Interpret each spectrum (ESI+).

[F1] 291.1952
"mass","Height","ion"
"81.0706","0.252","C6H9+"
"83.0498","0.296","C5H7O+"
"87.0446","0.325","C4H7O2+"
"101.0602","0.549","C5H9O2+"
"119.0859","0.340","C9H11+"
"135.0807","0.252","C9H11O+"
"145.1013","0.334","C11H13+"
"147.0805","0.255","C10H11O+"
"273.1849","0.612","C18H25O2+ (loss of H2O)"
"291.1948","1.000","C18H27O3+ precursor"
Annotation: Ion formula C18H27O3+; adduct and structure open. (p = 1.00). RT = 5.7 min

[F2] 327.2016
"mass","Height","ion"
"86.0970","0.072",""
"87.0448","0.043","C4H7O2+"
"89.0603","1.000","C4H9O2+"
"116.0712","0.052",""
"116.9640","0.038",""
"133.0861","0.593","C6H13O3+"
"176.9848","0.033",""
"177.1117","0.110","C8H17O4+"
"184.1536","0.061",""
Annotation: [M+H]+ of C14H30O8: heptaethylene glycol, OCCOCCOCCOCCOCCOCCOCCO. Likely class: Organooxygen compounds. (p = 0.96). RT = 3.2 min.
Structure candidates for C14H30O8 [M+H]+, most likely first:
96% heptaethylene glycol, OCCOCCOCCOCCOCCOCCOCCO
4% something else

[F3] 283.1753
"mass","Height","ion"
"89.0603","1.000","C4H9O2+"
"133.0861","0.408","C6H13O3+"
"177.1122","0.073","C8H17O4+"
"218.9478","0.042",""
"236.9592","0.054",""
"283.1759","0.047","C12H27O7+ precursor"
Annotation: [M+H]+ of Hexaethylene glycol (C12H26O7); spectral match. O(CCO)CCOCCOCCOCCOCCO Isomers are not excluded. Belongs to Organic oxygen compounds / Organooxygen compounds. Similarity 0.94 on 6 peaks. RT = 2.9 min

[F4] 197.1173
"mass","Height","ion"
"93.0703","0.138","C7H9+"
"105.0703","0.098","C8H9+ (loss of C3H8O3)"
"107.0860","0.447","C8H11+ (loss of C3H6O3)"
"128.0196","0.090",""
"133.1013","0.441","C10H13+ (loss of CH2O2 + H2O)"
"135.1170","0.548","C10H15+ (loss of CH2O3)"
"151.1118","0.067","C10H15O+ (loss of CH2O2)"
"161.0962","0.341","C11H13O+ (loss of 2 H2O)"
"179.1067","1.000","C11H15O2+ (loss of H2O)"
"197.1184","0.648","C11H17O3+ precursor"
Annotation: C11H16O3, seen as [M+H]+. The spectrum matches Loliolide, CC1(C)CC(O)CC2(C)OC(=O)C=C12 (MSI level 2). No standard was run, so an isomer is possible. Belongs to Benzofurans. RT = 4.5 min

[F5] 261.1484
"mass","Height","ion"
"91.0548","0.383","C7H7+"
"93.0704","0.447","C7H9+"
"105.0703","0.441","C8H9+"
"119.0857","0.352","C9H11+"
"131.0856","0.385","C10H11+"
"159.0805","0.375","C11H11O+"
"183.1168","0.408","C14H15+ (loss of C2H6O3)"
"201.1275","0.364","C14H17O+ (loss of C2H4O2)"
"243.1378","0.554","C16H19O2+ (loss of H2O)"
"261.1486","1.000","C16H21O3+ precursor"
Annotation: Ion formula C16H21O3+; adduct and structure open. (p = 1.00). RT = 5.9 min

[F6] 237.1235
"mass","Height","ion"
"86.0970","0.119","C5H12N+"
"120.0811","0.992","C8H10N+"
"166.0864","1.000","C9H12NO2+ (loss of C3H5NO)"
"191.1195","0.062",""
"237.1240","0.066","C12H17N2O3+ precursor"
Annotation: Ion C12H17N2O3+, likely [M+H]+ of C12H16N2O3; structure open. Likely class: Carboxylic acids and derivatives. (p = 0.98). RT = 2.7 min.
Structure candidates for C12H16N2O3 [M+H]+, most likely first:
30% Ala-phe, CC(N)C(=O)NC(Cc1ccccc1)C(=O)O
70% something else

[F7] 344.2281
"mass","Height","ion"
"86.0970","0.034",""
"89.0603","1.000","C4H9O2+"
"133.0861","0.685","C6H13O3+"
"177.1123","0.145","C8H17O4+"
"239.1489","0.032",""
"283.1749","0.033",""
"327.2015","0.298","C14H31O8+ (loss of NH3)"
Annotation: [M+NH4]+ of C14H30O8: heptaethylene glycol, OCCOCCOCCOCCOCCOCCOCCO. Likely class: Organooxygen compounds. (p = 0.96). RT = 3.3 min.
Structure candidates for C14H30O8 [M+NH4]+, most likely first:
96% heptaethylene glycol, OCCOCCOCCOCCOCCOCCOCCO
4% something else

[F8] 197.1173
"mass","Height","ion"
"91.0547","0.052","C7H7+"
"93.0704","0.113","C7H9+"
"105.0702","0.079","C8H9+ (loss of C3H8O3)"
"107.0859","0.382","C8H11+ (loss of C3H6O3)"
"133.1013","0.394","C10H13+ (loss of CH2O2 + H2O)"
"135.1169","0.590","C10H15+ (loss of CH2O3)"
"151.1118","0.057","C10H15O+ (loss of CH2O2)"
"161.0961","0.318","C11H13O+ (loss of 2 H2O)"
"179.1066","1.000","C11H15O2+ (loss of H2O)"
"197.1173","0.880","C11H17O3+ precursor"
Annotation: Neutral formula C11H16O3 ([M+H]+); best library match Loliolide, SMILES CC1(C)CC(O)CC2(C)OC(=O)C=C12. (Benzofurans). RT = 4.9 min

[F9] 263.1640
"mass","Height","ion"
"79.0549","0.244","C6H7+"
"91.0547","0.145","C7H7+"
"93.0704","0.152","C7H9+"
"105.0702","0.146","C8H9+"
"107.0859","1.000","C8H11+"
"113.0600","0.145","C6H9O2+"
"131.0856","0.221","C10H11+"
"185.1325","0.212","C14H17+ (loss of C2H6O3)"
"227.1430","0.177","C16H19O+ (loss of 2 H2O)"
"245.1535","0.376","C16H21O2+ (loss of H2O)"
Annotation: Ion formula C16H23O3+; adduct and structure open. (p = 1.00). RT = 6.8 min

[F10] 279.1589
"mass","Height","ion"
"91.0548","0.825","C7H7+"
"95.0496","0.564","C6H7O+"
"109.0651","0.611","C7H9O+"
"113.0600","0.921","C6H9O2+"
"117.0701","0.555","C9H9+"
"119.0858","1.000","C9H11+"
"131.0856","0.587","C10H11+"
"143.0856","0.641","C11H11+"
"161.0961","0.855","C11H13O+"
"261.1485","0.578","C16H21O3+ (loss of H2O)"
Annotation: Ion formula C16H23O4+; adduct and structure open. (p = 1.00). RT = 5.8 min

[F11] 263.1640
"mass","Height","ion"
"79.0548","0.364","C6H7+"
"81.0705","0.365","C6H9+"
"95.0860","0.379","C7H11+"
"119.0858","0.454","C9H11+"
"131.0857","0.366","C10H11+"
"135.0806","0.889","C9H11O+"
"147.0805","0.380","C10H11O+"
"199.1482","0.378","C15H19+ (loss of CH2O2 + H2O)"
"245.1537","0.670","C16H21O2+ (loss of H2O)"
"263.1639","1.000","C16H23O3+ precursor"
Annotation: Ion formula C16H23O3+; adduct and structure open. (p = 1.00). RT = 6.0 min

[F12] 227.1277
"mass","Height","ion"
"83.0862","0.167","C6H11+"
"91.0548","0.226","C7H7+"
"95.0497","0.320","C6H7O+"
"107.0859","0.466","C8H11+"
"109.0652","0.254","C7H9O+"
"111.0808","1.000","C7H11O+"
"153.0911","0.752","C9H13O2+ (loss of C3H6O2)"
"169.0860","0.926","C9H13O3+ (loss of C3H6O)"
"185.1173","0.200","C10H17O3+ (loss of C2H2O)"
"195.1017","0.708","C11H15O3+ (loss of CH4O)"
Annotation: Ion C12H19O4+, likely [M+H]+ of C12H18O4; structure open. Likely class: Keto acids and derivatives. (p = 0.96). RT = 5.5 min

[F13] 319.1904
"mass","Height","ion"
"79.0549","0.468","C6H7+"
"91.0548","0.283","C7H7+"
"93.0704","0.316","C7H9+"
"107.0859","1.000","C8H11+"
"143.0857","0.376","C11H11+"
"157.1013","0.295","C12H13+"
"185.1326","0.687","C14H17+"
"199.1483","0.277","C15H19+"
"227.1430","0.293","C16H19O+ (loss of C3H8O3)"
"319.1889","0.348","C19H27O4+ precursor"
Annotation: Ion formula C19H27O4+; adduct and structure open. (p = 1.00). RT = 6.3 min

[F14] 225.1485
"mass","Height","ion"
"99.0446","1.000","C5H7O2+"
"107.0860","0.416","C8H11+"
"109.0652","0.366","C7H9O+"
"123.0807","0.276","C8H11O+"
"123.1171","0.255","C9H15+"
"149.0961","0.295","C10H13O+ (loss of C3H8O2)"
"167.1068","0.414","C10H15O2+ (loss of C3H6O)"
"183.1381","0.499","C11H19O2+ (loss of C2H2O)"
"207.1380","0.244","C13H19O2+ (loss of H2O)"
"225.1481","0.266","C13H21O3+ precursor"
Annotation: Ion C13H21O3+, likely [M+H]+ of C13H20O3; structure open. (p = 0.85). RT = 5.3 min

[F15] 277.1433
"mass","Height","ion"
"79.0549","0.390","C6H7+"
"91.0548","0.340","C7H7+"
"95.0497","0.438","C6H7O+"
"107.0496","0.398","C7H7O+"
"109.0652","1.000","C7H9O+"
"135.0805","0.421","C9H11O+"
"143.0856","0.416","C11H11+"
"159.0806","0.440","C11H11O+"
"259.1329","0.607","C16H19O3+ (loss of H2O)"
"277.1424","0.554","C16H21O4+ precursor"
Annotation: Ion formula C16H21O4+; adduct and structure open. (p = 0.98). RT = 6.0 min

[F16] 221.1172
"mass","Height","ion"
"79.0549","0.457","C6H7+"
"91.0548","0.490","C7H7+"
"93.0704","0.697","C7H9+"
"95.0497","0.765","C6H7O+"
"107.0495","0.394","C7H7O+"
"121.0651","0.798","C8H9O+"
"129.0700","0.418","C10H9+ (loss of C3H8O3)"
"143.0856","0.557","C11H11+ (loss of C2H6O3)"
"157.1013","0.484","C12H13+ (loss of CH2O2 + H2O)"
"161.0961","1.000","C11H13O+ (loss of C2H4O2)"
Annotation: Ion formula C13H17O3+; adduct and structure open. (p = 1.00). RT = 5.8 min

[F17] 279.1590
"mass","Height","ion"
"81.0705","0.443","C6H9+"
"91.0547","0.394","C7H7+"
"107.0496","0.384","C7H7O+"
"109.0652","0.750","C7H9O+"
"113.0601","1.000","C6H9O2+"
"119.0858","0.375","C9H11+"
"123.0807","0.395","C8H11O+"
"143.0856","0.382","C11H11+"
"147.0805","0.592","C10H11O+"
"261.1484","0.438","C16H21O3+ (loss of H2O)"
Annotation: Ion formula C16H23O4+; adduct and structure open. (p = 1.00). RT = 6.9 min

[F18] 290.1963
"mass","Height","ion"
"95.0495","0.045","C6H7O+"
"107.0861","0.085","C8H11+"
"109.1017","0.043","C8H13+"
"111.0808","0.236","C7H11O+"
"149.0960","0.045","C10H13O+"
"153.0910","0.205","C9H13O2+"
"169.0860","0.674",""
"185.1174","0.183","C10H17O3+"
"195.1017","1.000","C11H15O3+ (loss of C3H13NO2)"
"227.1279","0.825","C12H19O4+ (loss of C2H9NO)"
Annotation: Ion C14H28NO5+, likely [M+NH4]+ of C14H24O5; structure open. (p = 0.98). RT = 5.5 min

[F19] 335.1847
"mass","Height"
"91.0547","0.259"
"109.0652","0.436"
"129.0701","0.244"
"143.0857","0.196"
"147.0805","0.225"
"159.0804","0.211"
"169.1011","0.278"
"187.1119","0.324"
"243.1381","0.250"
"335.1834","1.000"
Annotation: Not annotated. RT = 6.5 min

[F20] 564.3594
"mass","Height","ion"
"87.0447","0.115","C4H7O2+"
"89.0603","1.000","C4H9O2+"
"133.0861","0.678","C6H13O3+"
"177.1124","0.166","C8H17O4+"
"547.3350","0.047","C24H51O13+ (loss of NH3)"
Annotation: C24H50O13, seen as [M+NH4]+. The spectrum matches dodecaethylene glycol, OCCOCCOCCOCCOCCOCCOCCOCCOCCOCCOCCOCCO (MSI level 2). (Organooxygen compounds). RT = 4.4 min

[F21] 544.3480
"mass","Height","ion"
"144.1019","0.083","C7H14NO2+"
"162.1124","0.034",""
"236.1493","1.000","C10H22NO5+"
"372.2377","0.036",""
"390.2487","0.096","C19H36NO7+"
"490.3165","0.110","C28H44NO6+ (loss of 3 H2O)"
"508.3272","0.197","C28H46NO7+ (loss of 2 H2O)"
"526.3375","0.125","C28H48NO8+ (loss of H2O)"
Annotation: Ion C28H50NO9+, likely [M+H]+ of C28H49NO9; structure open. (p = 0.90). RT = 5.9 min

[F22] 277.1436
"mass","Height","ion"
"79.0548","0.415","C6H7+"
"87.0446","0.389","C4H7O2+"
"93.0704","0.447","C7H9+"
"105.0704","0.428","C8H9+"
"107.0496","0.413","C7H7O+"
"109.0650","0.395","C7H9O+"
"117.0701","0.430","C9H9+"
"121.0652","0.518","C8H9O+"
"259.1329","0.714","C16H19O3+ (loss of H2O)"
"277.1423","1.000","C16H21O4+ precursor"
Annotation: Ion formula C16H21O4+; adduct and structure open. (p = 0.99). RT = 5.2 min

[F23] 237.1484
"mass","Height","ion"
"81.0341","0.095","C5H5O+"
"93.0704","0.077","C7H9+"
"95.0497","0.092","C6H7O+"
"131.0856","0.096","C10H11+"
"159.1170","0.217","C12H15+ (loss of C2H6O3)"
"173.1325","0.085","C13H17+ (loss of CH2O2 + H2O)"
"177.1272","0.076","C12H17O+ (loss of C2H4O2)"
"181.0860","0.106","C10H13O3+ (loss of C4H8)"
"219.1380","0.124","C14H19O2+ (loss of H2O)"
"237.1489","1.000","C14H21O3+ precursor"
Annotation: Ion C14H21O3+, likely [M+H]+ of C14H20O3; structure open. (p = 0.88). RT = 6.7 min

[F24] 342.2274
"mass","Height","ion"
"81.0705","0.229","C6H9+"
"107.0858","0.202","C8H11+"
"119.0858","0.229","C9H11+"
"133.1016","0.199","C10H13+"
"135.0804","0.224","C9H11O+"
"161.0958","0.242","C11H13O+"
"261.1851","0.683","C17H25O2+ (loss of CH7NO3)"
"271.1690","0.356","C18H23O2+ (loss of H9NO3)"
"289.1799","1.000","C18H25O3+ (loss of 2 H2O + NH3)"
"307.1907","0.241","C18H27O4+ (loss of H2O + NH3)"
Annotation: Ion C18H32NO5+, likely [M+NH4]+ of C18H28O5; structure open. (p = 0.98). RT = 6.2 min

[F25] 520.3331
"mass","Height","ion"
"87.0447","0.080","C4H7O2+"
"89.0603","1.000","C4H9O2+"
"131.0706","0.032","C6H11O3+"
"133.0861","0.633","C6H13O3+"
"177.1122","0.157","C8H17O4+"
"503.3069","0.070","C22H47O12+ (loss of NH3)"
Annotation: C22H46O12, seen as [M+NH4]+. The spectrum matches undecaethylene glycol, OCCOCCOCCOCCOCCOCCOCCOCCOCCOCCOCCO (MSI level 2). (Organooxygen compounds). RT = 4.3 min

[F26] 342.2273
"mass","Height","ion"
"79.0549","0.724","C6H7+"
"81.0705","0.861","C6H9+"
"91.0547","0.718","C7H7+"
"93.0704","0.749","C7H9+"
"95.0860","0.828","C7H11+"
"105.0703","0.713","C8H9+"
"117.0702","0.625","C9H9+"
"119.0858","0.744","C9H11+"
"123.0807","1.000","C8H11O+"
"131.0856","0.616","C10H11+"
Annotation: Ion formula C18H32NO5+; adduct and structure open. (p = 1.00). RT = 6.8 min

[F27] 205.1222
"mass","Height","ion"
"91.0547","0.401","C7H7+"
"105.0702","0.137","C8H9+"
"117.0701","0.244","C9H9+ (loss of C4H8O2)"
"131.0856","0.238","C10H11+ (loss of C3H6O2)"
"141.0698","0.265","C11H9+ (loss of C2H8O2)"
"143.0856","0.208","C11H11+ (loss of C2H6O2)"
"145.1011","1.000","C11H13+ (loss of C2H4O2)"
"169.1011","0.537","C13H13+ (loss of 2 H2O)"
"187.1117","0.371","C13H15O+ (loss of H2O)"
"205.1222","0.257","C13H17O2+ precursor"
Annotation: Ion formula C13H17O2+; adduct and structure open. (p = 0.99). RT = 6.7 min

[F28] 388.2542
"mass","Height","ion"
"87.0446","0.040",""
"89.0603","1.000","C4H9O2+"
"133.0861","0.685","C6H13O3+"
"177.1122","0.152","C8H17O4+"
"371.2276","0.215","C16H35O9+ (loss of NH3)"
Annotation: [M+NH4]+ of C16H34O9: Octaethylene glycol, OCCOCCOCCOCCOCCOCCOCCOCCO. Likely class: Organooxygen compounds. (p = 0.91). RT = 3.6 min.
Structure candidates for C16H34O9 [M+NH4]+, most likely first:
91% Octaethylene glycol, OCCOCCOCCOCCOCCOCCOCCOCCO
9% something else

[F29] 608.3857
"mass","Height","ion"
"87.0447","0.121","C4H7O2+"
"89.0603","1.000","C4H9O2+"
"133.0861","0.559","C6H13O3+"
"177.1122","0.127","C8H17O4+"
"591.3543","0.042",""
Annotation: Formula C26H54O14, ion [M+NH4]+. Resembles HO-PEG13-OH (OCCOCCOCCOCCOCCOCCOCCOCCOCCOCCOCCOCCOCCO) but not peak for peak; possibly an isomer. RT = 4.6 min

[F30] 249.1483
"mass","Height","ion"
"79.0549","0.304","C6H7+"
"81.0341","0.412","C5H5O+"
"91.0547","0.165","C7H7+"
"93.0704","0.197","C7H9+"
"95.0497","0.190","C6H7O+"
"107.0495","0.710","C7H7O+"
"121.0650","0.246","C8H9O+"
"213.1275","0.176","C15H17O+ (loss of 2 H2O)"
"231.1380","0.261","C15H19O2+ (loss of H2O)"
"249.1483","1.000","C15H21O3+ precursor"
Annotation: Ion formula C15H21O3+; adduct and structure open. (p = 1.00). RT = 6.6 min

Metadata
Source given for the study: environmental samples
Instrument: Q Exactive
Preparation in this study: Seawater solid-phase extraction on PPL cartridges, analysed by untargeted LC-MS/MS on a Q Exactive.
Extract: PPL solid-phase extraction
Material: coastal sea water DOM
Title: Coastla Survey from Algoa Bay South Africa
